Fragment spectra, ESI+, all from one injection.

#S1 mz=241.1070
• 181.086 → 999 = C10H13O3+
• 135.081 → 153 = C9H11O+
• 147.081 → 126 = C10H11O+
• 121.065 → 104 = C8H9O+
• 133.065 → 50 = C9H9O+
• 185.132 → 43
• 95.086 → 38
• 157.101 → 35
• 171.117 → 35
• 69.070 → 33
• 119.086 → 30
• 185.097 → 28
• 105.070 → 27
• 195.118 → 27
• 81.070 → 26
• 133.914 → 26
• 182.089 → 24
• 173.133 → 23
ID: Likely formula C12H16O5 ([M+H]+, ion C12H17O5+). tR 3.8 min.

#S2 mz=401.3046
• 401.307 → 999 = C26H41O3+ (precursor)
• 383.296 → 468 = C26H39O2+
• 159.117 → 281 = C12H15+
• 95.086 → 264 = C7H11+
• 145.101 → 260 = C11H13+
• 129.091 → 255
• 213.164 → 197 = C16H21+
• 107.086 → 179 = C8H11+
• 111.080 → 175
• 227.179 → 163 = C17H23+
• 199.148 → 161 = C15H19+
• 365.285 → 159 = C26H37O+
• 185.133 → 153 = C14H17+
• 93.070 → 147 = C7H9+
• 347.273 → 146 = C26H35+
• 197.133 → 145 = C15H17+
• 119.085 → 145 = C9H11+
• 135.117 → 140 = C10H15+
• 161.133 → 132 = C12H17+
• 147.117 → 132 = C11H15+
• 121.101 → 130 = C9H13+
• 113.096 → 124
ID: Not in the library, but it fragments like 9-acetyl-17-hydroxy-10,14-dimethyl-20-oxahexacyclo[11.9.0.0<2,10>.0<4,9>.0<14, 19>.0<19,21>]docosane (CC(=O)C12CCCCC1CC1C3CC4OC45CC(O)CCC5(C)C3CCC12C) offset by +14.0157 = +CH2. Ion C26H41O3+, neutral C26H40O3. The link is tentative. tR 3.8 min.

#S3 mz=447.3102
• 411.290 → 999 = C27H39O3+
• 429.301 → 729 = C27H41O4+
• 95.086 → 468 = C7H11+
• 157.101 → 430 = C12H13+
• 107.086 → 393 = C8H11+
• 159.117 → 343 = C12H15+
• 160.097 → 311
• 81.070 → 288 = C6H9+
• 322.086 → 280
• 185.133 → 275 = C14H17+
• 145.101 → 272 = C11H13+
• 187.148 → 256 = C14H19+
• 93.070 → 244 = C7H9+
• 113.096 → 242
• 173.132 → 228 = C13H17+
• 121.101 → 223 = C9H13+
• 131.086 → 220 = C10H11+
• 199.149 → 219 = C15H19+
• 101.060 → 206 = C5H9O2+
• 197.133 → 200
• 109.101 → 199 = C8H13+
• 171.117 → 192 = C13H15+
ID: Level 3: related to the [M+H-H2O]+ ion of cholic acid, CC(CCC(=O)O)C1CCC2C3C(O)CC4CC(O)CCC4(C)C3CC(O)C12C, with +C3H4O (+56.0262 Da). That gives C27H43O5+. The link is tentative. tR 4.0 min.

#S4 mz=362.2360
• 249.185 → 999 = C16H25O2+
• 345.209 → 623 = C18H33O4S+
• 121.101 → 391 = C9H13+
• 362.240 → 367 = C18H36NO4S+ (precursor)
• 285.206 → 337 = C16H29O4+
• 81.070 → 319 = C6H9+
• 257.158 → 288 = C14H25O2S+
• 107.086 → 285 = C8H11+
• 203.181 → 274 = C15H23+
• 147.117 → 243 = C11H15+
• 133.102 → 240 = C10H13+
• 93.070 → 233 = C7H9+
• 109.102 → 218 = C8H13+
• 135.117 → 214 = C10H15+
• 221.190 → 210 = C15H25O+
• 69.070 → 198 = C5H9+
• 299.167 → 198 = C16H27O3S+
• 95.086 → 128 = C7H11+
• 97.102 → 128 = C7H13+
• 119.086 → 119 = C9H11+
• 61.011 → 101 = C2H5S+
• 279.211 → 101
ID: Tentative composition C18H36NO4S+. tR 4.5 min.

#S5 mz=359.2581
• 341.248 → 999 = C23H33O2+
• 171.117 → 154 = C13H15+
• 359.259 → 146 = C23H35O3+ (precursor)
• 342.251 → 130
• 281.226 → 123 = C21H29+
• 199.148 → 122 = C15H19+
• 323.237 → 106 = C23H31O+
• 213.164 → 102 = C16H21+
• 213.128 → 91 = C15H17O+
• 159.117 → 91 = C12H15+
• 231.138 → 76 = C15H19O2+
• 107.086 → 67 = C8H11+
• 95.086 → 64
• 133.101 → 60 = C10H13+
• 147.117 → 60 = C11H15+
• 145.101 → 59 = C11H13+
• 121.101 → 59 = C9H13+
• 93.070 → 55
• 81.070 → 55
• 119.085 → 51 = C9H11+
• 173.132 → 49 = C13H17+
• 185.132 → 49 = C14H17+
ID: C23H38O5, [M+H-2H2O]+, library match (level 2). SMILES CC(CC(=O)O)C1CCC2C3C(O)CC4CC(O)CCC4(C)C3CC(O)C12C. tR 4.6 min.

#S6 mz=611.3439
• 180.102 → 999 = C10H14NO2+
• 343.165 → 870 = C19H23N2O4+
• 301.154 → 645
• 486.260 → 462 = C26H36N3O6+
• 194.081 → 354 = C10H12NO3+
• 361.177 → 318 = C19H25N2O5+
• 168.103 → 183 = C9H14NO2+
• 468.253 → 174 = C31H34NO3+
• 148.076 → 112 = C9H10NO+
• 293.186 → 86 = C16H25N2O3+
• 126.092 → 82 = C7H12NO+
• 83.085 → 75 = C6H11+
• 349.714 → 58
• 358.739 → 55
• 166.087 → 50
• 131.840 → 48
ID: Likely formula C33H46N4O7 ([M+H]+, ion C33H47N4O7+). Likely class: Tetrapyrroles and derivatives. tR 4.6 min.

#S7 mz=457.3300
• 457.331 → 999 = C29H45O4+ (precursor)
• 149.096 → 487 = C10H13O+
• 109.102 → 306 = C8H13+
• 95.086 → 302 = C7H11+
• 81.070 → 293 = C6H9+
• 107.086 → 287 = C8H11+
• 165.092 → 260
• 121.102 → 257 = C9H13+
• 439.323 → 145
• 161.133 → 138 = C12H17+
• 145.102 → 138 = C11H13+
• 135.117 → 135 = C10H15+
• 93.070 → 126 = C7H9+
• 123.118 → 113 = C9H15+
• 175.149 → 102 = C13H19+
• 159.118 → 101 = C12H15+
• 133.101 → 96 = C10H13+
• 201.165 → 95 = C15H21+
• 147.118 → 94 = C11H15+
• 189.128 → 91 = C13H17O+
• 69.071 → 86 = C5H9+
• 105.071 → 77 = C8H9+
ID: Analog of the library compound (CC(=CCCC(C)C1CCC2(C)C3=CCC4C(C)(C)C(=O)CCC4(C)C3CCC12C)C(=O)O); mass difference +1.9793, +O -CH2. Formula C29H44O4, [M+H]+. The formula is firmer than the structure. tR 5.2 min.

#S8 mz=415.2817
• 415.281 → 999 = C24H40NaO4+ (precursor)
• 159.117 → 123 = C12H15+
• 95.086 → 121 = C7H11+
• 81.070 → 118 = C6H9+
• 147.117 → 118 = C11H15+
• 107.085 → 112 = C8H11+
• 109.101 → 73 = C8H13+
• 397.312 → 63
• 149.097 → 59 = C10H13O+
• 145.101 → 54 = C11H13+
• 135.116 → 51 = C10H15+
• 175.148 → 50 = C13H19+
• 199.147 → 44 = C15H19+
• 105.070 → 44 = C8H9+
• 161.133 → 43 = C12H17+
• 93.070 → 42 = C7H9+
• 355.261 → 42 = C22H36NaO2+
• 119.086 → 41 = C9H11+
• 67.055 → 38 = C5H7+
• 135.081 → 37 = C9H11O+
• 189.127 → 37 = C13H17O+
• 397.268 → 37
ID: The ion is C24H40NaO4+. Likely class: Steroids and steroid derivatives. tR 5.4 min.

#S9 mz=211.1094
• 98.984 → 999 = H4O4P+
• 128.951 → 199
• 146.961 → 110
• 57.070 → 30
• 88.953 → 28
• 95.086 → 22
• 115.940 → 21
• 123.115 → 19
• 137.134 → 18
• 70.958 → 18
ID: Likely formula C8H19O4P ([M+H]+, ion C8H20O4P+). Likely class: Organic phosphoric acids and derivatives. tR 6.2 min.
Ranked candidates for C8H19O4P [M+H]+: Di-n-butyl phosphate, CCCCOP(=O)(O)OCCCC, p=0.28 | Octyl dihydrogen phosphate, CCCCCCCCOP(=O)(O)O, p=0.03 | other, p=0.69

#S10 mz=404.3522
• 404.352 → 999 = C26H46NO2+ (precursor)
• 91.054 → 521 = C7H7+
• 312.289 → 278 = C19H38NO2+
• 58.066 → 198 = C3H8N+
• 64.978 → 50
• 311.687 → 35
• 113.974 → 35
• 272.755 → 32
ID: Likely formula C26H46NO2 ([M]+, ion C26H46NO2+). tR 6.3 min.

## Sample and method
Organism: Rattus norvegicus
Instrument: Q Exactive
Preparation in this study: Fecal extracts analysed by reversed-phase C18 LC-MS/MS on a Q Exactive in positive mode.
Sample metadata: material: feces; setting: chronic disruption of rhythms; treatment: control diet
Data set: ONR Primary - Rat - fecal
